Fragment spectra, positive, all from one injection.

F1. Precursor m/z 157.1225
strong (>30%): 55.0553 [C4H7+] 69.0708 [C5H9+] 81.0708 [C6H9+] 83.0862 [C6H11+] 93.0706 [C7H9+] 97.0655 [C6H9O+] 97.1018 [C7H13+] 111.0810 [C7H11O+] 121.1019 [C9H13+] 139.0759 139.1121 [C9H15O+]
medium (5-30%): 57.0709 [C4H9+] 67.0549 [C5H7+] 79.0551 [C6H7+] 83.0498 [C5H7O+] 95.0862 [C7H11+] 99.0811 [C6H11O+] 100.9890 111.0444 111.1174 [C8H15+] 115.9645 157.1227 [precursor]
Result: C9H17O2+; most likely C9H16O2 as [M+H]+. No structure assigned. (p = 0.97). It comes off at 17.1 min.

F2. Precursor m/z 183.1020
strong (>30%): 57.0709 [C4H9+] 71.0502 [C4H7O+] 71.0866 [C5H11+] 81.0706 [C6H9+] 95.0860 [C7H11+] 105.0342 [C7H5O+] 109.1020 [C8H13+] 113.9642 123.0805 [C8H11O+] 123.1174 165.0919 [C10H13O2+] 165.9785
medium (5-30%): 67.0552 [C5H7+] 83.0864 [C6H11+] 98.9845 121.0654 [C8H9O+] 121.1015 [C9H13+] 125.0598 [C7H9O2+] 137.0968 [C9H13O+] 141.9596 147.1172 165.1278
Result: C10H15O3+; most likely C10H14O3 as [M+H]+. No structure assigned. (p = 0.97). It comes off at 17.1 min.

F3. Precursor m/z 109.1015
strong (>30%): 67.0551 [C5H7+] 81.0342 81.0705 [C6H9+] 109.1017 [precursor]
medium (5-30%): 79.0551 [C6H7+]
weak (<5%): 53.0397 55.0553 82.0742 91.0552
Result: The ion is C8H13+. (p = 1.00). It comes off at 17.0 min.

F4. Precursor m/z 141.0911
strong (>30%): 81.0705 [C6H9+] 95.0862 [C7H11+] 123.0808 [C8H11O+] 141.0913 [precursor]
medium (5-30%): 55.0552 [C4H7+] 57.0345 [C3H5O+] 57.0709 [C4H9+] 67.0550 [C5H7+] 71.0499 [C4H7O+] 83.0501 [C5H7O+] 83.0862 [C6H11+] 85.0292 [C4H5O2+] 95.0498 [C6H7O+] 97.0654 [C6H9O+] 98.9848 99.0445 [C5H7O2+] 99.0810 [C6H11O+] 123.1173
weak (<5%): 79.0551 [C6H7+] 85.0656 [C5H9O+] 99.0560 113.0598 [C6H9O2+]
Result: The ion is C8H13O2+. (p = 1.00). It comes off at 17.0 min.
Structure candidates for C8H14O3 [M+H-H2O]+, most likely first: 4-keto-n-caprylic acid, CCCCC(=O)CCC(=O)O (0.10); not listed (0.90)

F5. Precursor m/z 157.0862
strong (>30%): 55.0552 [C4H7+] 69.0707 [C5H9+] 83.0863 [C6H11+] 93.0704 [C7H9+] 97.0654 [C6H9O+] 97.1019 111.0809 [C7H11O+] 139.1119
medium (5-30%): 57.0343 [C3H5O+] 57.0708 [C4H9+] 71.0499 [C4H7O+] 81.0706 [C6H9+] 83.0499 [C5H7O+] 95.0863 [C7H11+] 97.0293 [C5H5O2+] 99.0445 [C5H7O2+] 100.9892 111.1174 115.9649 121.1019 139.0757 [C8H11O2+] 157.0852 [precursor]
Result: C8H13O3+; most likely C8H12O3 as [M+H]+. No structure assigned. (p = 0.74). It comes off at 17.1 min.

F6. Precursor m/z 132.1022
strong (>30%): 86.0971 [C5H12N+] 88.0049
medium (5-30%): 69.0709 [C5H9+] 89.0026 97.0102 98.0082 105.0707
weak (<5%): 73.0656 [C4H9O+] 115.9647 132.1026 [precursor]
Result: C6H14NO2+; most likely C6H13NO2 as [M+H]+. No structure assigned. Likely class: Carboxylic acids and derivatives. (p = 1.00). It comes off at 17.0 min.
Structure candidates for C6H13NO2 [M+H]+, most likely first: Leucine, CC(C)CC(N)C(=O)O (0.13); Isoleucine, CCC(C)C(N)C(=O)O (0.06); Norleucine, CCCCC(N)C(=O)O (0.04); not listed (0.77)

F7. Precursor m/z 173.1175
strong (>30%): 67.0552 [C5H7+] 95.0859 [C7H11+] 98.9847 109.1016 [C8H13+]
medium (5-30%): 69.0706 [C5H9+] 71.0863 [C5H11+] 81.0705 [C6H9+] 85.0654 [C5H9O+] 93.0707 [C7H9+] 95.0807 97.0653 [C6H9O+] 99.0813 [C6H11O+] 109.0655 [C7H9O+] 113.0600 [C6H9O2+] 115.0761 [C6H11O2+] 117.0912 [C6H13O2+] 127.0758 [C7H11O2+] 127.1120 [C8H15O+] 146.0603 155.0705 155.1074 [C9H15O2+] 173.1183 [precursor]
Result: C9H17O3+; most likely C9H16O3 as [M+H]+. No structure assigned. (p = 0.96). It comes off at 17.1 min.

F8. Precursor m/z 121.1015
strong (>30%): 93.0705 [C7H9+]
medium (5-30%): 79.0549 [C6H7+] 91.0549 [C7H7+] 94.0652 95.0499 103.0548 105.0455 105.0703 [C8H9+] 121.1018 [precursor]
weak (<5%): 67.0549 [C5H7+] 77.0393 [C6H5+]
Result: The ion is C9H13+. (p = 1.00). It comes off at 17.2 min.
Structure candidates for C9H14O [M+H-H2O]+, most likely first: 2-methylocta-3,5,7-trien-2-ol, C=CC=CC=CC(C)(C)O (0.06); nona-3,5,7-trien-2-ol, CC=CC=CC=CC(C)O (0.06); 2,6-dimethylhept-5-en-3-yn-2-ol, CC(C)=CC#CC(C)(C)O (0.04); not listed (0.84)

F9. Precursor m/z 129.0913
strong (>30%): 55.0552 [C4H7+] 69.0708 [C5H9+] 71.0500 [C4H7O+] 83.0863 [C6H11+] 111.0810 [C7H11O+]
medium (5-30%): 55.0189 [C3H3O+] 57.0710 [C4H9+] 59.0502 [C3H7O+] 73.0657 [C4H9O+] 83.0498 [C5H7O+] 93.0707 [C7H9+] 111.0449 129.0913 [precursor]
weak (<5%): 71.0867 84.0456 84.9847 87.0811 97.9124 100.9123 101.0608 111.1177
Result: C7H13O2+; most likely C7H12O2 as [M+H]+. No structure assigned. (p = 0.90). It comes off at 17.1 min.

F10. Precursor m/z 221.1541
strong (>30%): 57.0709 [C4H9+] 81.0708 [C6H9+] 83.0861 [C6H11+] 95.0862 [C7H11+] 109.1017 [C8H13+] 111.0810 [C7H11O+] 121.1016 [C9H13+] 137.0602 [C8H9O2+] 137.0968 [C9H13O+] 151.1121 [C10H15O+] 161.0966 [C11H13O+] 165.0551 165.0916 [C10H13O2+] 175.1484 [C13H19+] 193.1232 [C12H17O2+] 193.1586 [C13H21O+] 221.1545 [precursor]
medium (5-30%): 107.0862 [C8H11+] 121.0652 [C8H9O+] 133.1015 [C10H13+] 161.1329 [C12H17+] 179.1073 [C11H15O2+]
Result: The ion is C14H21O2+. (p = 1.00). It comes off at 17.1 min.

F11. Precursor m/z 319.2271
strong (>30%): 95.0862 [C7H11+] 109.1015 [C8H13+] 255.2114 [C19H27+] 273.2209 [C19H29O+] 301.2151 319.2271 [precursor]
medium (5-30%): 81.0706 [C6H9+] 93.0708 [C7H9+] 107.0859 [C8H11+] 121.1018 [C9H13+] 123.1172 [C9H15+] 133.1019 [C10H13+] 147.1167 [C11H15+] 148.0759 165.0910 [C10H13O2+] 166.0865 173.1331 [C13H17+] 194.0822 203.1075 [C13H15O2+] 205.1229 [C13H17O2+] 219.1384 [C14H19O2+] 283.2060 [C20H27O+]
Result: The ion is C20H31O3+. (p = 1.00). It comes off at 17.1 min.

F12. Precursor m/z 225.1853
strong (>30%): 81.0706 [C6H9+] 95.0862 [C7H11+] 109.1017 [C8H13+] 119.0859 [C9H11+] 197.1903 [C13H25O+]
medium (5-30%): 57.0707 [C4H9+] 67.0551 [C5H7+] 69.0709 [C5H9+] 71.0501 [C4H7O+] 71.0864 [C5H11+] 83.0863 [C6H11+] 85.1019 [C6H13+] 97.1019 [C7H13+] 117.9803 123.1170 [C9H15+] 133.1015 137.0966 [C9H13O+] 161.0964 161.9703 165.0911 179.1072 189.0916
Result: The ion is C14H25O2+. Likely class: Fatty Acyls. (p = 1.00). It comes off at 17.1 min.

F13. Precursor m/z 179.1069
strong (>30%): 119.0855 [C9H11+] 161.0958 [C11H13O+] 179.1069 [precursor]
medium (5-30%): 52.0297 57.0709 [C4H9+] 59.0502 [C3H7O+] 91.0549 [C7H7+] 95.0504 [C6H7O+] 95.0862 [C7H11+] 105.0703 [C8H9+] 108.0820 109.1019 [C8H13+] 110.0780 121.0653 [C8H9O+] 121.1015 [C9H13+] 123.0447 [C7H7O2+] 123.9699 133.1014 [C10H13+] 134.8954 137.0963 [C9H13O+]
Result: The ion is C11H15O2+. (p = 1.00). It comes off at 17.0 min.

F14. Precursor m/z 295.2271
strong (>30%): 67.0550 [C5H7+] 81.0706 [C6H9+] 83.0861 [C6H11+] 93.0705 [C7H9+] 95.0862 [C7H11+] 107.0860 [C8H11+] 109.1014 [C8H13+] 121.1016 [C9H13+] 135.1172 [C10H15+] 149.1325 [C11H17+] 277.2169 [C18H29O2+]
medium (5-30%): 79.0551 [C6H7+] 97.1019 [C7H13+] 123.1173 [C9H15+] 133.1019 [C10H13+] 137.0966 [C9H13O+] 147.1172 [C11H15+] 151.1122 [C10H15O+] 161.1324 [C12H17+] 165.1273 [C11H17O+] 241.1956 [C18H25+] 259.2057 [C18H27O+]
Result: The ion is C18H31O3+. (p = 1.00). It comes off at 17.0 min.

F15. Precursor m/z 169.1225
strong (>30%): 81.0706 [C6H9+] 95.0862 [C7H11+] 107.0861 [C8H11+] 109.0653 [C7H9O+] 109.1016 [C8H13+] 123.0808 [C8H11O+] 123.1172 [C9H15+]
medium (5-30%): 57.0708 [C4H9+] 67.0551 [C5H7+] 69.0707 [C5H9+] 71.0501 [C4H7O+] 79.0549 [C6H7+] 93.0706 [C7H9+] 105.0705 [C8H9+] 111.0444 [C6H7O2+] 127.0392 127.0756 [C7H11O2+] 133.1016 [C10H13+] 141.0547 151.0756 151.1123 [C10H15O+] 169.1225 [precursor]
Result: The ion is C10H17O2+. (p = 1.00). It comes off at 17.0 min.

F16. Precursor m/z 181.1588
strong (>30%): 98.9848 107.0864 [C8H11+] 121.1015 [C9H13+] 123.0807 [C8H11O+] 163.1484 [C12H19+] 181.1589 [precursor]
medium (5-30%): 55.0551 [C4H7+] 69.0707 [C5H9+] 81.0706 [C6H9+] 83.0861 [C6H11+] 95.0492 [C6H7O+] 95.0860 [C7H11+] 97.0659 [C6H9O+] 97.1018 [C7H13+] 109.1015 [C8H13+] 111.0809 [C7H11O+] 123.1177 [C9H15+] 125.0963 [C8H13O+] 135.0803 135.1176 [C10H15+] 163.0756 163.1123
Result: The ion is C12H21O+. (p = 1.00). It comes off at 17.0 min.

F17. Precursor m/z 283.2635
strong (>30%): 57.0708 [C4H9+] 67.0551 [C5H7+] 69.0707 [C5H9+] 71.0863 [C5H11+] 81.0706 [C6H9+] 83.0863 [C6H11+] 89.0604 95.0862 [C7H11+] 97.1017 [C7H13+] 109.1016 [C8H13+] 121.1015 [C9H13+] 133.0864 135.1172 [C10H15+] 283.2635 [precursor]
medium (5-30%): 55.0551 [C4H7+] 71.0499 [C4H7O+] 85.1019 [C6H13+] 93.0705 [C7H9+] 98.9848 107.0860 [C8H11+] 123.1172 [C9H15+] 149.1327 [C11H17+]
Result: C18H35O2+; most likely C18H34O2 as [M+H]+. No structure assigned. (p = 0.82). It comes off at 17.0 min.

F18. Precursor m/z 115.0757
strong (>30%): 69.0707 [C5H9+] 97.0654 [C6H9O+]
medium (5-30%): 55.0552 [C4H7+] 59.0500 [C3H7O+] 70.0660 73.0656 [C4H9O+] 75.0268 93.0372 115.0758 [precursor]
weak (<5%): 57.0344 [C3H5O+] 79.0549 97.0291
Result: C6H11O2+; most likely C6H10O2 as [M+H]+. No structure assigned. Likely class: Lactones. (p = 0.99). It comes off at 17.0 min.

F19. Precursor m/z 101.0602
strong (>30%): 55.0552 [C4H7+] 59.0501 [C3H7O+] 83.0498 [C5H7O+] 101.0602 [precursor]
medium (5-30%): 59.0613 60.0452
weak (<5%): 53.0394
Result: The ion is C5H9O2+. Likely class: Lactones. (p = 1.00). It comes off at 17.1 min.

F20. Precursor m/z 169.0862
strong (>30%): 81.0706 [C6H9+] 107.0860 [C8H11+] 109.0652 [C7H9O+] 109.1017 123.0809 [C8H11O+] 123.1171 151.1120 169.0867 [precursor]
medium (5-30%): 67.0550 [C5H7+] 69.0707 [C5H9+] 71.0499 [C4H7O+] 93.0704 [C7H9+] 95.0862 [C7H11+] 105.0702 [C8H9+] 111.0445 [C6H7O2+] 111.0808 [C7H11O+] 127.0394 [C6H7O3+] 127.0754 [C7H11O2+] 133.1015 151.0400 151.0755 [C9H11O2+]
weak (<5%): 83.0863 [C6H11+]
Result: C9H13O3+; most likely C9H12O3 as [M+H]+. No structure assigned. (p = 0.78). It comes off at 17.1 min.

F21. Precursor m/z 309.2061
strong (>30%): 67.0551 [C5H7+] 109.1016 [C8H13+] 165.0913 [C10H13O2+] 193.1227 [C12H17O2+] 227.1797 [C17H23+] 273.1855 [C18H25O2+]
medium (5-30%): 57.0344 [C3H5O+] 69.0707 [C5H9+] 81.0706 [C6H9+] 95.0861 [C7H11+] 119.0859 [C9H11+] 131.0858 [C10H11+] 137.0963 [C9H13O+] 145.1015 [C11H13+] 147.0807 [C10H11O+] 163.0756 [C10H11O2+] 171.1171 189.0915 203.1071 245.1904 [C17H25O+] 255.1749 [C18H23O+] 291.1958 [C18H27O3+]
Result: The ion is C18H29O4+. (p = 0.99). It comes off at 17.0 min.

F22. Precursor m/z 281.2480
strong (>30%): 57.0708 [C4H9+] 71.0863 [C5H11+] 81.0705 [C6H9+] 85.1020 [C6H13+] 95.0862 [C7H11+] 97.1022 [C7H13+] 99.0447 [C5H7O2+] 109.1019 [C8H13+] 239.2380 [C16H31O+]
medium (5-30%): 69.0708 [C5H9+] 83.0865 [C6H11+] 93.0708 [C7H9+] 97.0658 [C6H9O+] 107.0865 [C8H11+] 121.1018 [C9H13+] 123.1178 [C9H15+] 133.1019 [C10H13+] 135.1173 [C10H15+] 183.1756 [C12H23O+] 205.1972 245.2281 [C18H29+] 281.2493 [precursor]
Result: The ion is C18H33O2+. (p = 1.00). It comes off at 17.1 min.

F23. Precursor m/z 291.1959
strong (>30%): 67.0551 [C5H7+] 109.1017 [C8H13+] 121.0289 [C7H5O2+] 165.0916 [C10H13O2+] 227.1799 [C17H23+] 245.1908 [C17H25O+] 273.1856 [C18H25O2+] 291.1959 [precursor]
medium (5-30%): 69.0707 [C5H9+] 79.0551 [C6H7+] 81.0705 [C6H9+] 93.0707 [C7H9+] 95.0861 [C7H11+] 107.0861 [C8H11+] 119.0863 [C9H11+] 131.0860 [C10H11+] 135.0807 [C9H11O+] 143.0856 [C11H11+] 145.1014 [C11H13+] 147.0807 [C10H11O+] 149.0966 [C10H13O+] 255.1741 [C18H23O+]
Result: The ion is C18H27O3+. (p = 0.99). It comes off at 17.1 min.

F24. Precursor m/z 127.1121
strong (>30%): 67.0551 [C5H7+] 81.0706 [C6H9+] 109.0653 109.1016 [C8H13+]
medium (5-30%): 57.0344 [C3H5O+] 57.0707 [C4H9+] 69.0708 [C5H9+] 71.0498 [C4H7O+] 79.0550 [C6H7+] 81.0340 83.0500 [C5H7O+] 85.0656 [C5H9O+] 99.0811 [C6H11O+] 127.1119 [precursor]
weak (<5%): 55.0551 [C4H7+] 73.1040 74.0168 83.0859 85.0289 87.0451 109.0284
Result: The ion is C8H15O+. (p = 1.00). It comes off at 17.1 min.

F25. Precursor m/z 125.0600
strong (>30%): 69.0707 [C5H9+] 79.0550 [C6H7+] 83.0499 [C5H7O+] 97.0654 [C6H9O+] 107.0859 125.0600 [precursor]
medium (5-30%): 54.0347 55.0186 [C3H3O+] 55.0551 [C4H7+] 69.0342 [C4H5O+] 81.0706 [C6H9+] 97.1017 107.0505 [C7H7O+]
Result: The ion is C7H9O2+. (p = 1.00). It comes off at 17.1 min.

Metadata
Organism: Mus musculus
Acquired on: Q-Exactive
Study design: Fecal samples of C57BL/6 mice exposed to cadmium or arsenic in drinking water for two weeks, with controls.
Method: nanoLC Q-Exactive positive DDA
Medium: drinking water
Time: 2 weeks exposure
Material: feces
Strain: C57BL/6
Study: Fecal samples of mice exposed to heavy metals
